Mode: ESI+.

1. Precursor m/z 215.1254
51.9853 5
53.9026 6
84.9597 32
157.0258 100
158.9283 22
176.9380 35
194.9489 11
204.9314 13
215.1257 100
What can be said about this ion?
No confident match or formula. Observed at 2.0 min.

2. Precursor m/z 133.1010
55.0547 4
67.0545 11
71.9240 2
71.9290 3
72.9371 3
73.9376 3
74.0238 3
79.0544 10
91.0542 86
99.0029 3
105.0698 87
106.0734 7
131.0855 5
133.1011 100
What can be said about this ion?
The ion is C10H13+. Observed at 2.7 min.
Fragment ions: 133.1011 precursor; 105.0698 C8H9+ (loss of C2H4); 91.0542 C7H7+ (loss of C3H6); 79.0544 C6H7+ (loss of C4H6); 67.0545 C5H7+ (loss of C5H6); 55.0547 C4H7+ (loss of C6H6)

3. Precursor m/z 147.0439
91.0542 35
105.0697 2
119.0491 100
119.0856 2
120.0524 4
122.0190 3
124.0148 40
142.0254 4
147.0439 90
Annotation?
The ion is C9H7O2+. Observed at 2.6 min.
Fragment ions: 147.0439 precursor; 119.0491 C8H7O+ (loss of CO); 91.0542 C7H7+ (loss of C2O2)

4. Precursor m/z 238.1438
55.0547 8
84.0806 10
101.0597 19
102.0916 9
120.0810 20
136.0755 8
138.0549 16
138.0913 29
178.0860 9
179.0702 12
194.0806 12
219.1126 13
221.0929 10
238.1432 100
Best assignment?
The ion is C13H20NO3+. Observed at 0.5 min.
Structure candidates for C13H19NO3 [M+H]+, most likely first: 7-Angelylretronecine, CC=C(C)C(=O)OC1CCN2CC=C(CO)C12 (7%); CC=C(C)C(=O)OCC1=CCC2CCC(O)N12 (4%); other (89%)
Fragment ions: 238.1432 precursor; 194.0806 C10H12NO3+ (loss of C3H8); 179.0702 C10H11O3+ (loss of C3H9N); 178.0860 C10H12NO2+ (loss of C3H8O); 138.0913 C8H12NO+; 138.0549 C7H8NO2+; 136.0755 C8H10NO+; 120.0810 C8H10N+; 102.0916 C5H12NO+; 101.0597 C5H9O2+; 84.0806 C5H10N+; 55.0547 C4H7+

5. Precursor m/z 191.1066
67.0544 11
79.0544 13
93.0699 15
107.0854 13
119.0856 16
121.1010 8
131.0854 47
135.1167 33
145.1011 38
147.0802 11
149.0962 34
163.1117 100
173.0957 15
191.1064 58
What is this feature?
The ion is C12H15O2+. Observed at 2.6 min.
Fragment ions: 191.1064 precursor; 173.0957 C12H13O+ (loss of H2O); 163.1117 C11H15O+ (loss of CO); 149.0962 C10H13O+ (loss of C2H2O); 147.0802 C10H11O+ (loss of C2H4O); 145.1011 C11H13+ (loss of CH2O2); 135.1167 C10H15+ (loss of C2O2); 131.0854 C10H11+ (loss of C2H4O2); 121.1010 C9H13+ (loss of C3H2O2); 119.0856 C9H11+ (loss of C3H4O2); 107.0854 C8H11+ (loss of C4H4O2); 93.0699 C7H9+ (loss of C5H6O2); 79.0544 C6H7+; 67.0544 C5H7+

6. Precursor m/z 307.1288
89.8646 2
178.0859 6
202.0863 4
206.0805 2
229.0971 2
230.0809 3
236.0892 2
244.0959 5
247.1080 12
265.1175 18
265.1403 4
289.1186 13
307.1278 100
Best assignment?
Likely formula C15H18N2O5 ([M+H]+, ion C15H19N2O5+). Observed at 2.7 min.
Fragment ions: 307.1278 precursor; 289.1186 C15H17N2O4+ (loss of H2O); 265.1175 C13H17N2O4+ (loss of C2H2O); 247.1080 C13H15N2O3+ (loss of C2H4O2); 244.0959 C14H14NO3+ (loss of CH5NO2); 230.0809 C13H12NO3+ (loss of C2H7NO2); 229.0971 C13H13N2O2+ (loss of C2H6O3); 206.0805 C11H12NO3+; 202.0863 C12H12NO2+; 178.0859 C10H12NO2+

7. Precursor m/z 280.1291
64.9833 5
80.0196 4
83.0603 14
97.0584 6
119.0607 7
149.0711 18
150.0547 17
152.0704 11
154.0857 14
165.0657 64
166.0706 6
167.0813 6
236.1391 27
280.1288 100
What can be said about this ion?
Best formula C13H17N3O4 as [M+H]+; not identified further. Observed at 2.0 min.
Fragment ions: 280.1288 precursor; 236.1391 C12H18N3O2+ (loss of CO2); 167.0813 C8H11N2O2+; 165.0657 C8H9N2O2+; 154.0857 C8H12NO2+; 152.0704 C8H10NO2+; 150.0547 C8H8NO2+; 149.0711 C8H9N2O+; 119.0607 C7H7N2+; 83.0603 C4H7N2+

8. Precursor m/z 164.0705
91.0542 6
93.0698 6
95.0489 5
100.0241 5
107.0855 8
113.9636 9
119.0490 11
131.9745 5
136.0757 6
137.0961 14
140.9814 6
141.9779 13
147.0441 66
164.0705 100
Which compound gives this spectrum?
The ion is C9H10NO2+. Observed at 2.5 min.
Fragment ions: 164.0705 precursor; 147.0441 C9H7O2+ (loss of NH3); 136.0757 C8H10NO+ (loss of CO); 119.0490 C8H7O+ (loss of CH3NO); 95.0489 C6H7O+ (loss of C3H3NO); 93.0698 C7H9+ (loss of C2HNO2); 91.0542 C7H7+ (loss of C2H3NO2)

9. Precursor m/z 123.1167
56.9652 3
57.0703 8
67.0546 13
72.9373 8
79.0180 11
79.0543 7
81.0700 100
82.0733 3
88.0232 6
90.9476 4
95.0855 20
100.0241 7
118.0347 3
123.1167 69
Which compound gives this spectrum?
The ion is C9H15+. Observed at 2.4 min.
Fragment ions: 123.1167 precursor; 95.0855 C7H11+ (loss of C2H4); 81.0700 C6H9+ (loss of C3H6); 79.0543 C6H7+ (loss of C3H8); 67.0546 C5H7+ (loss of C4H8); 57.0703 C4H9+ (loss of C5H6)

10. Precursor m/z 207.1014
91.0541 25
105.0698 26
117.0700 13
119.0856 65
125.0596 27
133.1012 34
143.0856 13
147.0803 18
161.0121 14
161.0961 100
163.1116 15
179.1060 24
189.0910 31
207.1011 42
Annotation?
The ion is C12H15O3+. Observed at 2.7 min.
Fragment ions: 207.1011 precursor; 189.0910 C12H13O2+ (loss of H2O); 179.1060 C11H15O2+ (loss of CO); 163.1116 C11H15O+ (loss of CO2); 161.0961 C11H13O+ (loss of CH2O2); 147.0803 C10H11O+ (loss of C2H4O2); 143.0856 C11H11+ (loss of CH2O2 + H2O); 133.1012 C10H13+ (loss of C2H2O3); 125.0596 C7H9O2+ (loss of C5H6O); 119.0856 C9H11+ (loss of C3H4O3); 117.0700 C9H9+ (loss of C3H6O3); 105.0698 C8H9+; 91.0541 C7H7+

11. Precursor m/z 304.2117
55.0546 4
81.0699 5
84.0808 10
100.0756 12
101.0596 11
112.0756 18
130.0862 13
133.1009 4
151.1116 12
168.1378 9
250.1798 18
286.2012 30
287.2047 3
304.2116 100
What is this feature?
Likely formula C15H29NO5 ([M+H]+, ion C15H30NO5+). Class: Fatty Acyls. Observed at 2.6 min.
Structure candidates for C15H29NO5 [M+H]+, most likely first: O=C(O)CCCCCCCC(O)CNCCCCC(=O)O (in silico) (11%); other (89%)
Fragment ions: 304.2116 precursor; 286.2012 C15H28NO4+ (loss of H2O); 250.1798 C15H24NO2+ (loss of 3 H2O); 168.1378 C10H18NO+; 151.1116 C10H15O+; 133.1009 C10H13+; 130.0862 C6H12NO2+; 112.0756 C6H10NO+; 101.0596 C5H9O2+; 100.0756 C5H10NO+; 84.0808 C5H10N+; 81.0699 C6H9+; 55.0546 C4H7+

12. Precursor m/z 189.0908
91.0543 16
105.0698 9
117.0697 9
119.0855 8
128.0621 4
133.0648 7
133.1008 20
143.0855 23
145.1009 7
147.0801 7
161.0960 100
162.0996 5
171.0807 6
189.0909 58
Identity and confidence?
The ion is C12H13O2+. Observed at 2.7 min.
Fragment ions: 189.0909 precursor; 171.0807 C12H11O+ (loss of H2O); 161.0960 C11H13O+ (loss of CO); 147.0801 C10H11O+ (loss of C2H2O); 145.1009 C11H13+ (loss of CO2); 143.0855 C11H11+ (loss of CH2O2); 133.1008 C10H13+ (loss of C2O2); 133.0648 C9H9O+ (loss of C3H4O); 119.0855 C9H11+ (loss of C3H2O2); 117.0697 C9H9+ (loss of C3H4O2); 105.0698 C8H9+ (loss of C4H4O2); 91.0543 C7H7+ (loss of C5H6O2)

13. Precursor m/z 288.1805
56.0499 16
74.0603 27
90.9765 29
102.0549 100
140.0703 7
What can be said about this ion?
Likely formula C14H25NO5 ([M+H]+, ion C14H26NO5+). Observed at 2.6 min.
Fragment ions: 140.0703 C7H10NO2+; 102.0549 C4H8NO2+; 74.0603 C3H8NO+; 56.0499 C3H6N+

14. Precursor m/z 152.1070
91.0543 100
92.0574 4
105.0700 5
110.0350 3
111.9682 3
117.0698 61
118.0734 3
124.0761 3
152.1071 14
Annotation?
The ion is C9H14NO+. Observed at 0.6 min.
Fragment ions: 152.1071 precursor; 117.0698 C9H9+ (loss of H2O + NH3); 105.0700 C8H9+ (loss of CH5NO); 91.0543 C7H7+ (loss of C2H7NO)

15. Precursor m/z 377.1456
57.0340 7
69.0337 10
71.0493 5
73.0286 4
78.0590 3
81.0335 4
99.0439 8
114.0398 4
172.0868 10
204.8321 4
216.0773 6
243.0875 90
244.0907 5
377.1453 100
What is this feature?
C17H20N4O6, seen as [M+H]+. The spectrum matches Riboflavin, Cc1cc2nc3c(=O)[nH]c(=O)nc-3n(CC(O)C(O)C(O)CO)c2cc1C (MSI level 2). Observed at 2.5 min.
Fragment ions: 377.1453 precursor; 243.0875 C12H11N4O2+ (*n1c2nc(=O)[nH]c(=O)c-2nc2cc(C)c(C)cc21); 216.0773 C11H10N3O2+; 172.0868 C10H10N3+; 99.0439 C5H7O2+; 81.0335 C5H5O+; 73.0286 C3H5O2+; 71.0493 C4H7O+; 69.0337 C4H5O+; 57.0340 C3H5O+

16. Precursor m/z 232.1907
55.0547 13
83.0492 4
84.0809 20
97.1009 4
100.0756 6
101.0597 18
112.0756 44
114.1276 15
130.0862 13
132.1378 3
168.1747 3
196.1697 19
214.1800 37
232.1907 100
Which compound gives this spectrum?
Likely formula C12H25NO3 ([M+H]+, ion C12H26NO3+). Observed at 2.6 min.
Fragment ions: 232.1907 precursor; 214.1800 C12H24NO2+ (loss of H2O); 196.1697 C12H22NO+ (loss of 2 H2O); 168.1747 C11H22N+ (loss of CH2O2 + H2O); 132.1378 C7H18NO+; 130.0862 C6H12NO2+; 114.1276 C7H16N+; 112.0756 C6H10NO+; 101.0597 C5H9O2+; 100.0756 C5H10NO+; 97.1009 C7H13+; 84.0809 C5H10N+; 83.0492 C5H7O+; 55.0547 C4H7+

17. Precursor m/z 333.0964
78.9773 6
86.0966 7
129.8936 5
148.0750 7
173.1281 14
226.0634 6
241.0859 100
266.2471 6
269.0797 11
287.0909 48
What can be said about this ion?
Likely formula C17H16O7 ([M+H]+, ion C17H17O7+). Observed at 2.6 min.
Fragment ions: 287.0909 C16H15O5+ (loss of CH2O2); 269.0797 C16H13O4+ (loss of CH2O2 + H2O); 241.0859 C15H13O3+ (loss of C2H4O4)

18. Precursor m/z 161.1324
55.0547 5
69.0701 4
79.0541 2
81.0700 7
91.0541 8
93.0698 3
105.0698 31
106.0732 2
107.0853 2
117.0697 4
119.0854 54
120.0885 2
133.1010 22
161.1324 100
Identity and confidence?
The ion is C12H17+. Observed at 2.7 min.
Fragment ions: 161.1324 precursor; 133.1010 C10H13+ (loss of C2H4); 119.0854 C9H11+ (loss of C3H6); 117.0697 C9H9+ (loss of C3H8); 105.0698 C8H9+ (loss of C4H8); 93.0698 C7H9+ (loss of C5H8); 91.0541 C7H7+ (loss of C5H10); 81.0700 C6H9+ (loss of C6H8); 69.0701 C5H9+ (loss of C7H8); 55.0547 C4H7+

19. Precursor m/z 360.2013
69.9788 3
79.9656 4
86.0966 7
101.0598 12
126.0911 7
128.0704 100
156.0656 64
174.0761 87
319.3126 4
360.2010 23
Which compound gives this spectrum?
The ion is C17H30NO7+. Observed at 2.7 min.
Fragment ions: 360.2010 precursor; 174.0761 C7H12NO4+; 156.0656 C7H10NO3+; 128.0704 C6H10NO2+; 126.0911 C7H12NO+; 101.0598 C5H9O2+; 86.0966 C5H12N+

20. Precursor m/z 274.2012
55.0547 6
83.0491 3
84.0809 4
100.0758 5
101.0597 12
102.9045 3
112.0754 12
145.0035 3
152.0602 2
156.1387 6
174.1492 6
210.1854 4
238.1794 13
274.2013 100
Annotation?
The ion is C14H28NO4+. Class: Fatty Acyls. Observed at 2.7 min.
Fragment ions: 274.2013 precursor; 238.1794 C14H24NO2+ (loss of 2 H2O); 210.1854 C13H24NO+ (loss of CH2O2 + H2O); 174.1492 C9H20NO2+; 156.1387 C9H18NO+; 112.0754 C6H10NO+; 101.0597 C5H9O2+; 100.0758 C5H10NO+; 84.0809 C5H10N+; 83.0491 C5H7O+; 55.0547 C4H7+

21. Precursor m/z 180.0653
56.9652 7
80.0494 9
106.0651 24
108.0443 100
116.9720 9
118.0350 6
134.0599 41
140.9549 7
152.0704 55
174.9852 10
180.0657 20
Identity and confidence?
The ion is C9H10NO3+. Observed at 1.1 min.
Structure candidates, most likely first: 2-[2-formyl-5-(hydroxymethyl)pyrrol-1-yl]propanoic acid, CC(C(=O)O)n1c(C=O)ccc1CO as [M+H-H2O]+ (in silico) (17%); CC1C(=O)OCc2ccc(C=O)n21 as [M+H]+ (4%); other (79%)
Fragment ions: 180.0657 precursor; 152.0704 C8H10NO2+ (loss of CO); 134.0599 C8H8NO+ (loss of CH2O2); 108.0443 C6H6NO+ (loss of C3H4O2); 106.0651 C7H8N+ (loss of C2H2O3); 80.0494 C5H6N+

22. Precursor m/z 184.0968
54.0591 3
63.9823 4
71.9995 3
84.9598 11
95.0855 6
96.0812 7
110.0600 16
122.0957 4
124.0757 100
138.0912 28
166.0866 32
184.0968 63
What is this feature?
Likely formula C9H13NO3 ([M+H]+, ion C9H14NO3+). Observed at 2.4 min.
Structure candidates for C9H13NO3 [M+H]+, most likely first: CC1(C)OC(=O)C2C(=O)NCCC21 (7%); O=C(O)CC12CCCN1C(=O)CC2 (in silico) (4%); other (89%)
Fragment ions: 184.0968 precursor; 166.0866 C9H12NO2+ (loss of H2O); 138.0912 C8H12NO+ (loss of CH2O2); 124.0757 C7H10NO+ (loss of C2H4O2); 122.0957 C8H12N+ (loss of CH2O3); 110.0600 C6H8NO+ (loss of C3H6O2); 96.0812 C6H10N+ (loss of C3H4O3); 95.0855 C7H11+ (loss of C2H3NO3)

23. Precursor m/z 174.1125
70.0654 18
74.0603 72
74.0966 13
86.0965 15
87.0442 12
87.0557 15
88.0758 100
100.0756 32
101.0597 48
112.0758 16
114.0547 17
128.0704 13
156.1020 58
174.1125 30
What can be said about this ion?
The ion is C8H16NO3+. Observed at 0.5 min.
Fragment ions: 174.1125 precursor; 156.1020 C8H14NO2+ (loss of H2O); 128.0704 C6H10NO2+ (loss of C2H6O); 114.0547 C5H8NO2+ (loss of C3H8O); 112.0758 C6H10NO+ (loss of C2H6O2); 101.0597 C5H9O2+ (loss of C3H7NO); 100.0756 C5H10NO+ (loss of C3H6O2); 88.0758 C4H10NO+ (loss of C4H6O2); 87.0442 C4H7O2+ (loss of C4H9NO); 86.0965 C5H12N+ (loss of C3H4O3); 74.0966 C4H12N+; 74.0603 C3H8NO+; 70.0654 C4H8N+

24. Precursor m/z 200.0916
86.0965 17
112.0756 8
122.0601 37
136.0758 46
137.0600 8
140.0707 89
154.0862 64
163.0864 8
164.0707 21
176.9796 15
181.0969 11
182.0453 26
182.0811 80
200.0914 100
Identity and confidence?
The ion is C9H14NO4+. Observed at 0.5 min.
Fragment ions: 200.0914 precursor; 182.0811 C9H12NO3+ (loss of H2O); 164.0707 C9H10NO2+ (loss of 2 H2O); 154.0862 C8H12NO2+ (loss of CH2O2); 140.0707 C7H10NO2+ (loss of C2H4O2); 137.0600 C8H9O2+ (loss of CH5NO2); 136.0758 C8H10NO+ (loss of CH2O2 + H2O); 122.0601 C7H8NO+ (loss of C2H6O3); 112.0756 C6H10NO+ (loss of C3H4O3); 86.0965 C5H12N+

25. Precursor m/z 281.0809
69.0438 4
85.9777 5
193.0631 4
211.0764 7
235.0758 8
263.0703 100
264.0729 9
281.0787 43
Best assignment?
Likely formula C17H12O4 ([M+H]+, ion C17H13O4+). Observed at 2.6 min.
Fragment ions: 281.0787 precursor; 263.0703 C17H11O3+ (loss of H2O); 235.0758 C16H11O2+ (loss of CH2O2)

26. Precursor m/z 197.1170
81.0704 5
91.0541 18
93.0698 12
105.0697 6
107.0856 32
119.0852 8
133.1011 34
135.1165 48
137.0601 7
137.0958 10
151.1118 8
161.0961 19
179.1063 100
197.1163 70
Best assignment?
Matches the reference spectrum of Loliolide. Formula C11H16O3, ion [M+H]+, structure CC1(C)CC(O)CC2(C)OC(=O)C=C12. Observed at 2.7 min.
Fragment ions: 197.1163 precursor; 179.1063 C11H15O2+ (loss of H2O); 161.0961 C11H13O+ (loss of 2 H2O); 151.1118 C10H15O+ (loss of CH2O2); 137.0958 C9H13O+ (loss of C2H4O2); 137.0601 C8H9O2+ (loss of C3H8O); 135.1165 C10H15+ (loss of CH2O3); 133.1011 C10H13+ (loss of CH2O2 + H2O); 119.0852 C9H11+ (loss of C2H6O3); 107.0856 C8H11+ (loss of C3H6O3); 105.0697 C8H9+ (loss of C3H8O3); 93.0698 C7H9+; 91.0541 C7H7+; 81.0704 C6H9+

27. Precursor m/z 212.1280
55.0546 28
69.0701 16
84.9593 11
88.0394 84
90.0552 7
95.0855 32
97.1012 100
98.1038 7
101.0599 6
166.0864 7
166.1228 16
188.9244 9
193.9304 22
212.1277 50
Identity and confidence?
The ion is C11H18NO3+. Observed at 0.6 min.
Fragment ions: 212.1277 precursor; 166.1228 C10H16NO+ (loss of CH2O2); 166.0864 C9H12NO2+ (loss of C2H6O); 101.0599 C5H9O2+; 97.1012 C7H13+; 95.0855 C7H11+; 90.0552 C3H8NO2+; 88.0394 C3H6NO2+; 69.0701 C5H9+; 55.0546 C4H7+

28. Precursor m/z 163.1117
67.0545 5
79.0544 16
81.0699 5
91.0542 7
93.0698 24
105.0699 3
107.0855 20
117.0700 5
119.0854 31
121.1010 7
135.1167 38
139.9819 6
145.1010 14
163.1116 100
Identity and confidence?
The ion is C11H15O+. Observed at 2.6 min.
Fragment ions: 163.1116 precursor; 145.1010 C11H13+ (loss of H2O); 135.1167 C10H15+ (loss of CO); 121.1010 C9H13+ (loss of C2H2O); 119.0854 C9H11+ (loss of C2H4O); 117.0700 C9H9+ (loss of C2H6O); 107.0855 C8H11+ (loss of C3H4O); 105.0699 C8H9+ (loss of C3H6O); 93.0698 C7H9+ (loss of C4H6O); 91.0542 C7H7+ (loss of C4H8O); 81.0699 C6H9+ (loss of C5H6O); 79.0544 C6H7+ (loss of C5H8O); 67.0545 C5H7+ (loss of C6H8O)

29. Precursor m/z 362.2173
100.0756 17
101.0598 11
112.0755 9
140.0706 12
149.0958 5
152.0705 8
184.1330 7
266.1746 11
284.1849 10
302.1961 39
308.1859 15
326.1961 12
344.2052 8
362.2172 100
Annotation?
Likely formula C17H31NO7 ([M+H]+, ion C17H32NO7+). Observed at 2.6 min.
Fragment ions: 362.2172 precursor; 326.1961 C17H28NO5+ (loss of 2 H2O); 308.1859 C17H26NO4+ (loss of 3 H2O); 302.1961 C15H28NO5+ (loss of C2H4O2); 284.1849 C15H26NO4+ (loss of C2H6O3); 266.1746 C15H24NO3+ (loss of C2H8O4); 184.1330 C10H18NO2+; 152.0705 C8H10NO2+; 149.0958 C10H13O+; 140.0706 C7H10NO2+; 112.0755 C6H10NO+; 101.0598 C5H9O2+; 100.0756 C5H10NO+

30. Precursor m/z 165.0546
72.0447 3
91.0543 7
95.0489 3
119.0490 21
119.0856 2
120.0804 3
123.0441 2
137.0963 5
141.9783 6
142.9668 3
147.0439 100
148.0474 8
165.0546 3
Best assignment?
The ion is C9H9O3+. Class: Cinnamic acids and derivatives. Observed at 2.5 min.
Fragment ions: 165.0546 precursor; 147.0439 C9H7O2+ (loss of H2O); 119.0490 C8H7O+ (loss of CH2O2); 91.0543 C7H7+ (loss of C2H2O3)

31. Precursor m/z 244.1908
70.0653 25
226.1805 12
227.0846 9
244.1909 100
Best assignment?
The ion is C13H26NO3+. Observed at 2.4 min.
Fragment ions: 244.1909 precursor; 226.1805 C13H24NO2+ (loss of H2O); 70.0653 C4H8N+

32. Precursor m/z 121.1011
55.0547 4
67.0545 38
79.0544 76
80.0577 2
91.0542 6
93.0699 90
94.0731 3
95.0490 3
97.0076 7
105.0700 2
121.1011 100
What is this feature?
The ion is C9H13+. Observed at 2.6 min.
Fragment ions: 121.1011 precursor; 93.0699 C7H9+ (loss of C2H4); 91.0542 C7H7+ (loss of C2H6); 79.0544 C6H7+ (loss of C3H6); 67.0545 C5H7+ (loss of C4H6); 55.0547 C4H7+ (loss of C5H6)

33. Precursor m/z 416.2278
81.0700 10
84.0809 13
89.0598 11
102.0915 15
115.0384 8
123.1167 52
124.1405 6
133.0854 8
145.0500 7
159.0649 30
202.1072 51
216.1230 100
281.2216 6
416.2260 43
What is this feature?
Likely formula C20H33NO8 ([M+H]+, ion C20H34NO8+). Observed at 2.6 min.
Fragment ions: 416.2260 precursor; 216.1230 C10H18NO4+; 202.1072 C9H16NO4+; 159.0649 C7H11O4+; 145.0500 C6H9O4+; 133.0854 C6H13O3+; 123.1167 C9H15+; 115.0384 C5H7O3+; 102.0915 C5H12NO+; 89.0598 C4H9O2+; 84.0809 C5H10N+; 81.0700 C6H9+

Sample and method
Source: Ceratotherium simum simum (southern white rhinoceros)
Acquired on: Q Exactive
Sample metadata: sex: female; extract: methanol-water (1:1); latitude and longitude as deposited: 32.88 N, 117.23 W; method: C18 reverse phase, positive ESI, Q Exactive; material: feces; setting: zoo; health: healthy
Title: SD Zoo - Rhino fecal samples 2019
